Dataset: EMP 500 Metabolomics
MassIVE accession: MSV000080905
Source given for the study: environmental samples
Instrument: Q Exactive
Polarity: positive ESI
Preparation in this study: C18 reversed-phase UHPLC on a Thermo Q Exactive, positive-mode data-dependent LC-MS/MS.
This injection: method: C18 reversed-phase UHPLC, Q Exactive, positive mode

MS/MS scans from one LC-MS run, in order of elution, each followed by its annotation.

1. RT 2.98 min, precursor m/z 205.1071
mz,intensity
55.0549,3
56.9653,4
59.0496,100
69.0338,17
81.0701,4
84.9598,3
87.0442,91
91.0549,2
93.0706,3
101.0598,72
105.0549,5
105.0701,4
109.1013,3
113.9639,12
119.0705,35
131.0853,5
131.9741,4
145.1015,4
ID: Fragment formulas: 119.0705 C5H11O3+, 105.0549 C4H9O3+, 101.0598 C5H9O2+, 87.0442 C4H7O2+, 69.0338 C4H5O+, 59.0496 C3H7O+. Likely formula C9H16O5 ([M+H]+, ion C9H17O5+). Estimated probability 0.97.
Structure candidates for C9H16O5 [M+H]+, most likely first: 0.11 [(2R)-4-methoxy-4-oxobutan-2-yl] (3R)-3-hydroxybutanoate, COC(=O)CC(C)OC(=O)CC(C)O (in silico); 0.89 not listed

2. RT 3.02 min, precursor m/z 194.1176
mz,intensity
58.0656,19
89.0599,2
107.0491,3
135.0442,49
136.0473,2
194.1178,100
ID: Assigned ions: 135.0442 C8H7O2+, 107.0491 C7H7O+, 58.0656 C3H8N+. Likely formula C11H16NO2 ([M]+, ion C11H16NO2+). Estimated probability 0.88.
Structure candidates for C11H16NO2 [M]+, most likely first: 0.57 (4-carboxyphenyl)methyl-trimethylazanium, C[N+](C)(C)Cc1ccc(C(=O)O)cc1; 0.06 (3-carboxyphenyl)methyl-trimethylazanium, C[N+](C)(C)Cc1cccc(C(=O)O)c1; 0.37 not listed

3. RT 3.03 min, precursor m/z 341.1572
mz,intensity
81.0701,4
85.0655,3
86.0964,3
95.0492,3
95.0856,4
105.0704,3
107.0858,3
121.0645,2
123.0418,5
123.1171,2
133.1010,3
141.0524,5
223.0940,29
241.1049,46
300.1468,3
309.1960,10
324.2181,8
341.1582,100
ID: Assigned ions: 241.1049 C10H18NaO5+, 223.0940 C10H16NaO4+, 141.0524 C5H10NaO3+, 123.0418 C5H8NaO2+. Likely formula C15H26O7 ([M+Na]+, ion C15H26NaO7+). Estimated probability 0.91.

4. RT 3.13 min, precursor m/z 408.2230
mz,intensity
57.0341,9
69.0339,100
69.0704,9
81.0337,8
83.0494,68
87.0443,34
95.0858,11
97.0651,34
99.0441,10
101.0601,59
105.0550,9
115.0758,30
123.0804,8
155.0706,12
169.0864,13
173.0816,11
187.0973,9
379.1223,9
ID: Assigned ions: 115.0758 C6H11O2+, 101.0601 C5H9O2+, 97.0651 C6H9O+, 87.0443 C4H7O2+, 83.0494 C5H7O+, 69.0339 C4H5O+. Likely formula C18H30O9 ([M+NH4]+, ion C18H34NO9+). Likely class: Carboxylic acids and derivatives. Estimated probability 0.92.

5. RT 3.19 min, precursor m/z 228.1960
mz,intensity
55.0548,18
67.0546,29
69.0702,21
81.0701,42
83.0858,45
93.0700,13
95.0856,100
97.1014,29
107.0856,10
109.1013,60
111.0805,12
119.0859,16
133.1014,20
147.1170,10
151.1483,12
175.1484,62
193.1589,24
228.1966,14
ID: Main product ions: 175.1484 C13H19+, 109.1013 C8H13+, 97.1014 C7H13+, 95.0856 C7H11+, 83.0858 C6H11+, 81.0701 C6H9+. Composition C13H26NO2+; not identified further. Estimated probability 1.00.

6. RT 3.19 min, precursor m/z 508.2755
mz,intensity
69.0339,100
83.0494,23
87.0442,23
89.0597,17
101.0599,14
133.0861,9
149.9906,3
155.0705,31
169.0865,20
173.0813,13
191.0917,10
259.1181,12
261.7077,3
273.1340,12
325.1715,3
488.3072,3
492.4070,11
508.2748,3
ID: Main product ions: 155.0705 C8H11O3+, 87.0442 C4H7O2+, 83.0494 C5H7O+, 69.0339 C4H5O+. Likely formula C23H38O11 ([M+NH4]+, ion C23H42NO11+). Likely class: Carboxylic acids and derivatives. Estimated probability 0.94.

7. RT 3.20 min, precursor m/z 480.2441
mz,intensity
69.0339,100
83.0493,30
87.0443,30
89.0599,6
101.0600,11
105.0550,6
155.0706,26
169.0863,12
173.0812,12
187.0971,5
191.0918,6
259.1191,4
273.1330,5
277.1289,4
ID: Likely formula C21H34O11 ([M+NH4]+, ion C21H38NO11+). Estimated probability 1.00.

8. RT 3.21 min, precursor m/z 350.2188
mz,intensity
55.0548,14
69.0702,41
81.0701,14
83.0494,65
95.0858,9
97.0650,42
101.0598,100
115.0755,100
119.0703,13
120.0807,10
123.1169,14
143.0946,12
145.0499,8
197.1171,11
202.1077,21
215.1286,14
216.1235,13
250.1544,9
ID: Fragment formulas: 202.1077 C9H16NO4+, 115.0755 C6H11O2+, 101.0598 C5H9O2+, 97.0650 C6H9O+, 83.0494 C5H7O+, 69.0702 C5H9+. Composition C16H32NO7+; not identified further. Estimated probability 0.94.

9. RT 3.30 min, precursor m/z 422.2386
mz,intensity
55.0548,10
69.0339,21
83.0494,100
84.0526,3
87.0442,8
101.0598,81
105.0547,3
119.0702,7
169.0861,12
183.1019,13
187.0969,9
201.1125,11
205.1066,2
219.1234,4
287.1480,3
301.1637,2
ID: Main product ions: 183.1019 C10H15O3+, 101.0598 C5H9O2+, 83.0494 C5H7O+, 69.0339 C4H5O+. Likely formula C19H32O9 ([M+NH4]+, ion C19H36NO9+). Estimated probability 0.97.

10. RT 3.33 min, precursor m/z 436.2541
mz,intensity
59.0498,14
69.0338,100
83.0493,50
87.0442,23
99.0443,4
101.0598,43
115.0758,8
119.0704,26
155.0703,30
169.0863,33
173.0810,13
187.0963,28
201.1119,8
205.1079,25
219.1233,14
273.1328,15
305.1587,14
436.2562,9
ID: Main product ions: 169.0863 C9H13O3+, 101.0598 C5H9O2+, 83.0493 C5H7O+, 69.0338 C4H5O+. Likely formula C20H34O9 ([M+NH4]+, ion C20H38NO9+). Estimated probability 0.98.

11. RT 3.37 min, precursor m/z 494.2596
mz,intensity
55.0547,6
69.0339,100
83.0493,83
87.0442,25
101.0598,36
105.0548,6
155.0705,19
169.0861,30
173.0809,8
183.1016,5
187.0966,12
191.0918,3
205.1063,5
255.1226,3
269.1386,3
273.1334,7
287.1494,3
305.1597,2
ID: Main product ions: 169.0861 C9H13O3+, 155.0705 C8H11O3+, 101.0598 C5H9O2+, 87.0442 C4H7O2+, 83.0493 C5H7O+, 69.0339 C4H5O+. Likely formula C22H36O11 ([M+NH4]+, ion C22H40NO11+). Likely class: Carboxylic acids and derivatives. Estimated probability 0.99.

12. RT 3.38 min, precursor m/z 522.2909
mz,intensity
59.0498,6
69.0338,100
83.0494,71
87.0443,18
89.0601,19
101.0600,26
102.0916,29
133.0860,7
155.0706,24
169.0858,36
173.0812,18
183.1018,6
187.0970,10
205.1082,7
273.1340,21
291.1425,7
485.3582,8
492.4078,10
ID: Main product ions: 169.0858 C9H13O3+, 83.0494 C5H7O+, 69.0338 C4H5O+. Composition C24H44NO11+; not identified further. Estimated probability 0.94.

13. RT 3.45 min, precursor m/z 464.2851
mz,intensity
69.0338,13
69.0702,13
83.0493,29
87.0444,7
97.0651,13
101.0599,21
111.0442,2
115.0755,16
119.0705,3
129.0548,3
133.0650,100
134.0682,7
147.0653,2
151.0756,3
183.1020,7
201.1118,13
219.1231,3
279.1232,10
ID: Peaks explained: 133.0650 C9H9O+, 83.0493 C5H7O+. Likely formula C22H38O9 ([M+NH4]+, ion C22H42NO9+). Estimated probability 0.91.

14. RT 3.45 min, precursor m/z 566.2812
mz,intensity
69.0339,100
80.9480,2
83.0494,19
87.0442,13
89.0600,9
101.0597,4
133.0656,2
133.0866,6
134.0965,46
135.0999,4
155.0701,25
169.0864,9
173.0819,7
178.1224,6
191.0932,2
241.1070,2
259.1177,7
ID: Composition C25H44NO13+; not identified further. Estimated probability 0.99.

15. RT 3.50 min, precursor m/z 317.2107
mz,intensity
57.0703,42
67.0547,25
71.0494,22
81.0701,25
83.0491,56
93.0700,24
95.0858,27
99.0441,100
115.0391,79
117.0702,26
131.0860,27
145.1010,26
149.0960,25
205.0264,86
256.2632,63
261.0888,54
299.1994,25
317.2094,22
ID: Main product ions: 115.0391 C5H7O3+, 99.0441 C5H7O2+, 83.0491 C5H7O+, 57.0703 C4H9+. Composition C20H29O3+; not identified further. Estimated probability 1.00.

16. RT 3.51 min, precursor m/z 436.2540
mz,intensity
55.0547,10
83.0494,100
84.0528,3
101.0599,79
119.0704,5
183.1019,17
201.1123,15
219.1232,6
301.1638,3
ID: Fragments: 201.1123 C10H17O4+, 183.1019 C10H15O3+, 101.0599 C5H9O2+, 83.0494 C5H7O+. Likely formula C20H34O9 ([M+NH4]+, ion C20H38NO9+). Estimated probability 0.99.

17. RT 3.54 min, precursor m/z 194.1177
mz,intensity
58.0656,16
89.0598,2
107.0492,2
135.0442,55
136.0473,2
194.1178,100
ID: Assigned ions: 135.0442 C8H7O2+, 58.0656 C3H8N+. Likely formula C11H16NO2 ([M]+, ion C11H16NO2+). Estimated probability 0.88.
Structure candidates for C11H16NO2 [M]+, most likely first: 0.57 (4-carboxyphenyl)methyl-trimethylazanium, C[N+](C)(C)Cc1ccc(C(=O)O)cc1; 0.06 (3-carboxyphenyl)methyl-trimethylazanium, C[N+](C)(C)Cc1cccc(C(=O)O)c1; 0.37 not listed

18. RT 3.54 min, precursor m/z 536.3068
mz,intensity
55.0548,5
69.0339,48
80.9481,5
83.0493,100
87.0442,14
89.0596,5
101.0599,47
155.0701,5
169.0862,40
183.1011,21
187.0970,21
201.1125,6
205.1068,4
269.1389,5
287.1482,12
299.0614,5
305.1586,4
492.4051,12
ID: Main product ions: 169.0862 C9H13O3+, 101.0599 C5H9O2+, 83.0493 C5H7O+, 69.0339 C4H5O+. Likely formula C25H42O11 ([M+NH4]+, ion C25H46NO11+). Likely class: Carboxylic acids and derivatives. Estimated probability 0.94.

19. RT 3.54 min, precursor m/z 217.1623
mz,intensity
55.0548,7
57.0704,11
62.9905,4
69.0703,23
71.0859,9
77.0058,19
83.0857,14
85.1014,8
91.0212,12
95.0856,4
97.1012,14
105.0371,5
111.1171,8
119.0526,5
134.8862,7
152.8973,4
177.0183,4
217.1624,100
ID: Fragment formulas: 97.1012 C7H13+, 91.0212 C3H7OS+, 83.0857 C6H11+, 77.0058 C2H5OS+, 69.0703 C5H9+, 57.0704 C4H9+. Likely formula C12H24OS ([M+H]+, ion C12H25OS+). Estimated probability 0.93.
Structure candidates for C12H24OS [M+H]+, most likely first: 0.10 CCCCCCCCCCCC=S=O (in silico); 0.90 not listed

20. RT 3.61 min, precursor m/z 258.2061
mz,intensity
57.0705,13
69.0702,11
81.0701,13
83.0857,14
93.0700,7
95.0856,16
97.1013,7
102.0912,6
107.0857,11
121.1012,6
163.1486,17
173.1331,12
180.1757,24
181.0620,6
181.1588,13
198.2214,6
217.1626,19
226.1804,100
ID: Fragment formulas: 226.1804 C13H24NO2+, 180.1757 C12H22N+. Likely formula C14H27NO3 ([M+H]+, ion C14H28NO3+). Estimated probability 0.95.

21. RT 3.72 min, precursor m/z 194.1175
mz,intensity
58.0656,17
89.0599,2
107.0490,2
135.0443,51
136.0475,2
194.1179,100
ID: Fragments: 135.0443 C8H7O2+, 58.0656 C3H8N+. Likely formula C11H16NO2 ([M]+, ion C11H16NO2+). Estimated probability 0.88.
Structure candidates for C11H16NO2 [M]+, most likely first: 0.57 (4-carboxyphenyl)methyl-trimethylazanium, C[N+](C)(C)Cc1ccc(C(=O)O)cc1; 0.06 (3-carboxyphenyl)methyl-trimethylazanium, C[N+](C)(C)Cc1cccc(C(=O)O)c1; 0.37 not listed

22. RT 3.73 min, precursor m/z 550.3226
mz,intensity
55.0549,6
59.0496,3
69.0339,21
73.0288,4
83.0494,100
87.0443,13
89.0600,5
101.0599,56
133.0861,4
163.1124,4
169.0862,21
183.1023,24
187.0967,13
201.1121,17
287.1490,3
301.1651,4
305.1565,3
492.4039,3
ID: Fragment formulas: 101.0599 C5H9O2+, 83.0494 C5H7O+. Likely formula C26H44O11 ([M+NH4]+, ion C26H48NO11+). Likely class: Carboxylic acids and derivatives. Estimated probability 0.96.

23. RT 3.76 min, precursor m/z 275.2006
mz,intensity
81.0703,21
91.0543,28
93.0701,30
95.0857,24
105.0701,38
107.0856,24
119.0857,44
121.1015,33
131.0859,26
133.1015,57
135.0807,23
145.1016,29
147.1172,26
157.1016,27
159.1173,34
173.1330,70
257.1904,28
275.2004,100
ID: Fragment formulas: 173.1330 C13H17+, 133.1015 C10H13+. Composition C18H27O2+; not identified further. Likely class: Prenol lipids. Estimated probability 1.00.

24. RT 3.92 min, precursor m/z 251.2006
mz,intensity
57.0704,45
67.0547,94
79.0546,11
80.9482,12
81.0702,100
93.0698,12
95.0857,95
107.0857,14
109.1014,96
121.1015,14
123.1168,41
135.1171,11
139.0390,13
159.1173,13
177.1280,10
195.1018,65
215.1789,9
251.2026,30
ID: Assigned ions: 123.1168 C9H15+, 109.1014 C8H13+, 95.0857 C7H11+, 81.0702 C6H9+, 67.0547 C5H7+, 57.0704 C4H9+. Composition C16H27O2+; not identified further. Estimated probability 1.00.

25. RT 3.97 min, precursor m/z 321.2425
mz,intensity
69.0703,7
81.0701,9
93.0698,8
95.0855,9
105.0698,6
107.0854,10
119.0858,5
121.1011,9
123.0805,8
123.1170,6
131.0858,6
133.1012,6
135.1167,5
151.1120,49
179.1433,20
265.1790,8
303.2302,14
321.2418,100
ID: Fragments: 179.1433 C12H19O+, 151.1120 C10H15O+, 107.0854 C8H11+, 81.0701 C6H9+. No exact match. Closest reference: FA 18:4 ([M+H]+ 277.2162), shifted by +44.0262 (+C2H4O). 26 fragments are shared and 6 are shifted. So [M+H]+ of C20H32O3. The scaffold is a hypothesis.

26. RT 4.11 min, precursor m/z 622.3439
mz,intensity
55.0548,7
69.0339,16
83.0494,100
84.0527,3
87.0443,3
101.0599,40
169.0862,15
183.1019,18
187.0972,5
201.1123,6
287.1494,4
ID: Assigned ions: 101.0599 C5H9O2+, 83.0494 C5H7O+. Likely formula C29H48O13 ([M+NH4]+, ion C29H52NO13+). Likely class: Carboxylic acids and derivatives. Estimated probability 0.98.

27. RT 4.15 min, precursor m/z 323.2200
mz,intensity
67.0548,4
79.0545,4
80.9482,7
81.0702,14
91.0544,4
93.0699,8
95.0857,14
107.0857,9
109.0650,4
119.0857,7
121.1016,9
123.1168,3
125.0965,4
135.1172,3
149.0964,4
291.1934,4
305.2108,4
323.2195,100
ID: Fragment formulas: 121.1016 C9H13+, 119.0857 C9H11+, 107.0857 C8H11+, 95.0857 C7H11+, 93.0699 C7H9+, 81.0702 C6H9+. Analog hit: FA 18:3;O2 | [M+H-H2O]+ | delta +30.0106 | +CH2O. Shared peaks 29, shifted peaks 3. That gives C19H31O4+. Treat the relationship as a lead only.

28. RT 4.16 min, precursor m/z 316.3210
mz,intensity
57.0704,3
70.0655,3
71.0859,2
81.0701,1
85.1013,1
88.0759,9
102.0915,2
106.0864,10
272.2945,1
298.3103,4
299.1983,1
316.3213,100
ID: Fragments: 298.3103 C19H40NO+, 106.0864 C4H12NO2+, 88.0759 C4H10NO+, 71.0859 C5H11+, 70.0655 C4H8N+, 57.0704 C4H9+. Level 3: related to the [M+H]+ ion of Lauryldiethanolamine, CCCCCCCCCCCCN(CCO)CCO, with +C3H6 (+42.0470 Da). 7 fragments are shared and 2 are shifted. Ion C19H42NO2+, neutral C19H41NO2. Likely change: C3H6 more (longer chain). The scaffold is a hypothesis.

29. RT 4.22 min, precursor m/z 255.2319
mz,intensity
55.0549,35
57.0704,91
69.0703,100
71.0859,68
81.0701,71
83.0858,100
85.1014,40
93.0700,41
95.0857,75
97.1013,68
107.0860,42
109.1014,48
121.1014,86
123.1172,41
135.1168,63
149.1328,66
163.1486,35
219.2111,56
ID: Fragments: 121.1014 C9H13+, 83.0858 C6H11+, 69.0703 C5H9+, 57.0704 C4H9+. Composition C16H31O2+; not identified further. Estimated probability 1.00.
